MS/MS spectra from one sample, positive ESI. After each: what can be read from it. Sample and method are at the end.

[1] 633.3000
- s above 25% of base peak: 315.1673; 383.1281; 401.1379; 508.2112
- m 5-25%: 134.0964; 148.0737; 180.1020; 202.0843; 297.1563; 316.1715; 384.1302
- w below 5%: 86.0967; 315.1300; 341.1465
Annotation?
Not annotated. tR 232 s.

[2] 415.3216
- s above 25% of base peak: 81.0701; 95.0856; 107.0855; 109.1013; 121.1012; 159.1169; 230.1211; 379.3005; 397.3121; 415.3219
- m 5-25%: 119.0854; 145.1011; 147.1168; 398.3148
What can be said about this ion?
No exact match. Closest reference: cholestan-6-oxo-3,5-diol (LMST01010126), CC(C)CCCC(C)C1CCC2C3CC(=O)C4(O)CC(O)CCC4(C)C3CCC12C ([M+H-H2O]+ 401.3414), shifted by +13.9793 (+O -H2). Ion formula C27H43O3+. Treat the relationship as a lead only. tR 233 s.
Fragment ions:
- 81.0701 C6H9+
- 95.0856 C7H11+
- 107.0855 C8H11+
- 109.1013 C8H13+
- 119.0854 C9H11+
- 121.1012 C9H13+
- 145.1011 C11H13+
- 147.1168 C11H15+
- 159.1169 C12H15+
- 379.3005 C27H39O+
- 397.3121 C27H41O2+
- 415.3219 C27H43O3+ (precursor)

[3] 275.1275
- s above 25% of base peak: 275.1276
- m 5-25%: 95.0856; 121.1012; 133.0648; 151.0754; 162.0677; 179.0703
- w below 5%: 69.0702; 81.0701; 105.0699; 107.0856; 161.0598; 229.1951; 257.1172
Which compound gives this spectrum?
The ion is C16H19O4+. tR 230 s.
Fragment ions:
- 69.0702 C5H9+
- 81.0701 C6H9+
- 95.0856 C7H11+
- 105.0699 C8H9+
- 107.0856 C8H11+
- 121.1012 C9H13+
- 133.0648 C9H9O+
- 151.0754 C9H11O2+
- 161.0598 C10H9O2+
- 162.0677 C10H10O2+•
- 179.0703 C10H11O3+
- 257.1172 C16H17O3+
- 275.1276 C16H19O4+ (precursor)

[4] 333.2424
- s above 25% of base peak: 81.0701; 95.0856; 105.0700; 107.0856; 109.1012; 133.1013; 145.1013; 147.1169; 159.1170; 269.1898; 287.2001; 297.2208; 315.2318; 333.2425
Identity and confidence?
The ion is C21H33O3+. Likely class: Steroids and steroid derivatives. tR 235 s.
Fragment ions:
- 81.0701 C6H9+
- 95.0856 C7H11+
- 105.0700 C8H9+
- 107.0856 C8H11+
- 109.1012 C8H13+
- 133.1013 C10H13+
- 145.1013 C11H13+
- 147.1169 C11H15+
- 159.1170 C12H15+
- 269.1898 C19H25O+
- 287.2001 C19H27O2+
- 297.2208 C21H29O+
- 315.2318 C21H31O2+
- 333.2425 C21H33O3+ (precursor)

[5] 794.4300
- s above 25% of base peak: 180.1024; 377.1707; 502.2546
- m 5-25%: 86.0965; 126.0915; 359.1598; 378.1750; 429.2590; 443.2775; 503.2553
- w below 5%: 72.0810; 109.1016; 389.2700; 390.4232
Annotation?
No annotation. tR 236 s.

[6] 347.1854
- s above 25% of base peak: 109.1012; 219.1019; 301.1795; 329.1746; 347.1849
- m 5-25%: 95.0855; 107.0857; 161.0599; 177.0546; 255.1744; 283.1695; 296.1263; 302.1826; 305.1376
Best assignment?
Ion C20H27O5+, likely [M+H]+ of C20H26O5; structure open. tR 234 s.
Fragment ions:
- 95.0855 C7H11+
- 107.0857 C8H11+
- 109.1012 C8H13+
- 161.0599 C10H9O2+
- 177.0546 C10H9O3+
- 219.1019 C13H15O3+
- 255.1744 C18H23O+
- 283.1695 C19H23O2+
- 301.1795 C19H25O3+
- 305.1376 C17H21O5+
- 329.1746 C20H25O4+
- 347.1849 C20H27O5+ (precursor)

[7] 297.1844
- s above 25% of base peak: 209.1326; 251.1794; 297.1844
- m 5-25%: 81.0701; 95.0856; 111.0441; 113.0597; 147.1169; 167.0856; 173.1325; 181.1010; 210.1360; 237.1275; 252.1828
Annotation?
The ion is C20H25O2+. tR 233 s.
Fragment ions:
- 81.0701 C6H9+
- 95.0856 C7H11+
- 111.0441 C6H7O2+
- 113.0597 C6H9O2+
- 147.1169 C11H15+
- 167.0856 C13H11+
- 173.1325 C13H17+
- 181.1010 C14H13+
- 209.1326 C16H17+
- 237.1275 C17H17O+
- 251.1794 C19H23+
- 297.1844 C20H25O2+ (precursor)

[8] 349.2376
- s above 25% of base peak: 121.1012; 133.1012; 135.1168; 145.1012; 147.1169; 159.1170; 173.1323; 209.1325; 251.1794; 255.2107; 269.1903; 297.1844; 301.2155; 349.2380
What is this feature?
The ion is C21H33O4+. tR 232 s.
Fragment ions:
- 121.1012 C9H13+
- 133.1012 C10H13+
- 135.1168 C10H15+
- 145.1012 C11H13+
- 147.1169 C11H15+
- 159.1170 C12H15+
- 173.1323 C13H17+
- 251.1794 C19H23+
- 255.2107 C19H27+
- 269.1903 C19H25O+
- 297.1844 C20H25O2+
- 301.2155 C20H29O2+
- 349.2380 C21H33O4+ (precursor)

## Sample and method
Source: Rattus norvegicus
MS platform: Q Exactive
Run details: material: feces
Project: ONR RatStudy
